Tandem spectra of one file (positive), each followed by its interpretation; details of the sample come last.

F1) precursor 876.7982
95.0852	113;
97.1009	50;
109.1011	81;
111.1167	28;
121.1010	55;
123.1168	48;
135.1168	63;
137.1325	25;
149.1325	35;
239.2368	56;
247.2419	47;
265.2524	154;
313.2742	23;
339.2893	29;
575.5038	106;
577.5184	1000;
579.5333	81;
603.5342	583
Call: [M+NH4]+ of TG 52:2, C55H102O6 (rule-based lipid annotation). RT 1687 s.

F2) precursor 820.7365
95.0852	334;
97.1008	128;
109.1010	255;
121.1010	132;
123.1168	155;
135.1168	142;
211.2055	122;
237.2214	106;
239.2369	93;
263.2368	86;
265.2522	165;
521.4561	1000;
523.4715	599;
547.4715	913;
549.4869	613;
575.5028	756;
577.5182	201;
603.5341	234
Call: [M+NH4]+ of TG 48:2, C51H94O6 (rule-based lipid annotation). Sum composition; the individual chains are not resolved. RT 1625 s.

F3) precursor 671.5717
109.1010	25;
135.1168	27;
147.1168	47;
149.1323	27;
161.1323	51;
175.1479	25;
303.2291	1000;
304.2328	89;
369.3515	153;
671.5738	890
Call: [M+Na]+ of C45H76O2. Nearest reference: CE 18:2; the fit is partial. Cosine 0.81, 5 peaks. RT 1701 s.

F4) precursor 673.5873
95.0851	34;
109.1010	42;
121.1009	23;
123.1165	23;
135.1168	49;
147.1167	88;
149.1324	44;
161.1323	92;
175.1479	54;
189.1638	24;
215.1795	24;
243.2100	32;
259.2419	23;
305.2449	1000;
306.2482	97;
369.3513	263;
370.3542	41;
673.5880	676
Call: C45H78NaO2+; most likely C45H78O2 as [M+Na]+. No structure assigned. RT 1739 s.

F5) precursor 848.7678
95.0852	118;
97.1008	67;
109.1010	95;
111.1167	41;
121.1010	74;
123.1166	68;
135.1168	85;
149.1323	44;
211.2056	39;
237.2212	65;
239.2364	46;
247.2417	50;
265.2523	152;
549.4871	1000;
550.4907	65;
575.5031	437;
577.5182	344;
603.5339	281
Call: triacylglycerol; TG 50:2; C53H98O6; [M+NH4]+. RT 1653 s.

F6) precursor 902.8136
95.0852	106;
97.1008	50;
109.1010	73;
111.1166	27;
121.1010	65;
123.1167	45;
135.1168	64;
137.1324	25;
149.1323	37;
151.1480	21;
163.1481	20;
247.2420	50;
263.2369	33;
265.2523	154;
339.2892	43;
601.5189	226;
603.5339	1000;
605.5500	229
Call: Lipid: TG 54:3 (C57H104O6, [M+NH4]+). RT 1688 s.

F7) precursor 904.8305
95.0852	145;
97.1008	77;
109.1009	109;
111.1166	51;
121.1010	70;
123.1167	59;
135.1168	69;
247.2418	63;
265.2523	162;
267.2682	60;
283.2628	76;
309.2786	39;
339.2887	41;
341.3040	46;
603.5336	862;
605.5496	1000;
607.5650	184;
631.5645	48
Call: Level 3: TG 54:2 | C57H106O6 | [M+NH4]+. RT 1724 s.

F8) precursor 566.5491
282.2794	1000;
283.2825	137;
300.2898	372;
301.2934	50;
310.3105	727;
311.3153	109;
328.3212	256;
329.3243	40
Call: C36H72NO3+; most likely C36H71NO3 as [M+H]+. No structure assigned. Likely class: Fatty Acyls. RT 1401 s.
Structure candidates for C36H71NO3 [M+H]+, most likely first: N-hexadecanoyl-N-(2-hydroxyethyl)octadecanamide, CCCCCCCCCCCCCCCCCC(=O)N(CCO)C(=O)CCCCCCCCCCCCCCC (6%) | CCCCCCCCCCCCCCCCCC(=O)NCCOC(=O)CCCCCCCCCCCCCCC (in silico) (3%) | CCCCCCCCCCCCCCCCCC(=O)OCCNC(=O)CCCCCCCCCCCCCCC (in silico) (3%) | not listed (88%)

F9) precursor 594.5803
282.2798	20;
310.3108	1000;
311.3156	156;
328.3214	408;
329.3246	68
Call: C38H76NO3+; most likely C38H75NO3 as [M+H]+. No structure assigned. Likely class: Fatty Acyls. RT 1460 s.
Structure candidates for C38H75NO3 [M+H]+, most likely first: 2-(octadecanoylamino)ethyl octadecanoate, CCCCCCCCCCCCCCCCCC(=O)NCCOC(=O)CCCCCCCCCCCCCCCCC (18%) | N-(2-hydroxyethyl)-N-octadecanoyloctadecanamide, CCCCCCCCCCCCCCCCCC(=O)N(CCO)C(=O)CCCCCCCCCCCCCCCCC (3%) | not listed (79%)

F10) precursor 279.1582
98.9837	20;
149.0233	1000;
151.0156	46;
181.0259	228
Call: C16H23O4+; most likely C16H22O4 as [M+H]+. No structure assigned. Likely class: Benzene and substituted derivatives. RT 1289 s.
Structure candidates for C16H22O4 [M+H]+, most likely first: Dibutyl phthalate, CCCCOC(=O)c1ccccc1C(=O)OCCCC (18%) | Diisobutyl phthalate, CC(C)COC(=O)c1ccccc1C(=O)OCC(C)C (5%) | Octyl hydrogen phthalate, CCCCCCCCOC(=O)c1ccccc1C(=O)O (5%) | not listed (72%)

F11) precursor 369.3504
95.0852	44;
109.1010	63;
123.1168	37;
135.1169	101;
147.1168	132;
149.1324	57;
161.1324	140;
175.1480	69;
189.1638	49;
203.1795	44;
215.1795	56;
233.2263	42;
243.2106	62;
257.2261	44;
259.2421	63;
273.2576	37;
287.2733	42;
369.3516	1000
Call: The ion is C27H45+. Likely class: Steroids and steroid derivatives. RT 1608 s.

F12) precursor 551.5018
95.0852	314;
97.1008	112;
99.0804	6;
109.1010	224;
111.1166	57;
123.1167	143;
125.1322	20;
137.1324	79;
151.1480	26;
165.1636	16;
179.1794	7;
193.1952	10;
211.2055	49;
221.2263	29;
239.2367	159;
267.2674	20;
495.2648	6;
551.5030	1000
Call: The ion is C35H67O4+. Likely class: Glycerolipids. RT 1388 s.

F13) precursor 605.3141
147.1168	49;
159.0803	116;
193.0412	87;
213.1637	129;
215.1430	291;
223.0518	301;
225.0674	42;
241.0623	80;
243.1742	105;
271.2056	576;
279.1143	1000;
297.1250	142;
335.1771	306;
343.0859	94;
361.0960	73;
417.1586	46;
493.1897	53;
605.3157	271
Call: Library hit: Bis (2,4-di-tert-butylphenyl) pentaerythritol diphosphite; C33H50O6P2; [M+H]+; CC(C)(C)c1ccc(OP2OCC3(CO2)COP(Oc2ccc(C(C)(C)C)cc2C(C)(C)C)OC3)c(C(C)(C)C)c1. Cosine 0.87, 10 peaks. RT 1219 s.

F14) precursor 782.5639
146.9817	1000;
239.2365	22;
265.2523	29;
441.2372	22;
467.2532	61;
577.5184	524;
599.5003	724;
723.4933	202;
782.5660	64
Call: [M+Na]+ of PC 34:1, C42H82NO8P. RT 1224 s.

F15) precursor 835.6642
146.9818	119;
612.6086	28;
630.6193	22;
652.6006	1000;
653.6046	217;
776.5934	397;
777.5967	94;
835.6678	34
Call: [M+Na]+ of SM 42:2;O2, C47H93N2O6P. RT 1384 s.

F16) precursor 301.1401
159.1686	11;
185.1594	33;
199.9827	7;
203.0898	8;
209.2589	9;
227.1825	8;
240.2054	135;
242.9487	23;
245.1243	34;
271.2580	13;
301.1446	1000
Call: Not annotated. RT 1474 s.

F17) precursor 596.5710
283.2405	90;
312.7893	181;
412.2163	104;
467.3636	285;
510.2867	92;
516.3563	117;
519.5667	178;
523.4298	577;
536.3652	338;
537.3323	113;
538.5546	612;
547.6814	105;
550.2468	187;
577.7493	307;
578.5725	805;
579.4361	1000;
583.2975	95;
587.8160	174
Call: Unassigned. RT 1333 s.

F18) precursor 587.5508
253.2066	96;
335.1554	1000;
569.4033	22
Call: Not annotated. RT 1580 s.

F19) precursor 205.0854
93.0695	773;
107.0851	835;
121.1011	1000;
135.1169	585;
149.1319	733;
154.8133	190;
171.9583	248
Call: The ion is C12H13O3+. RT 1704 s.

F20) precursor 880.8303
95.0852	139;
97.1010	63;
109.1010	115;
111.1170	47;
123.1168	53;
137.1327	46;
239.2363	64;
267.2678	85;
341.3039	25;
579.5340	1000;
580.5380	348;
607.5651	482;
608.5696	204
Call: [M+NH4]+ of TG 52:0, C55H106O6 (rule-based lipid annotation). Only the total of carbons and double bonds is known. RT 1752 s.

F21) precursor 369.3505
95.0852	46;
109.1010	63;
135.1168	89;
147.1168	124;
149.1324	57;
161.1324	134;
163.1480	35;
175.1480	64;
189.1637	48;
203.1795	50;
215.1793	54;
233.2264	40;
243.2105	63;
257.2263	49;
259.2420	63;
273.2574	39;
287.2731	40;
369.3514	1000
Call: The ion is C27H45+. Likely class: Steroids and steroid derivatives. RT 1636 s.

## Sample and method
Sample origin: Homo sapiens
MS platform: LTQ Velos ETD
Method: lipidomics LC-MS/MS positive mode
Clinical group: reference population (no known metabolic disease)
Material: cerebrospinal fluid
Study: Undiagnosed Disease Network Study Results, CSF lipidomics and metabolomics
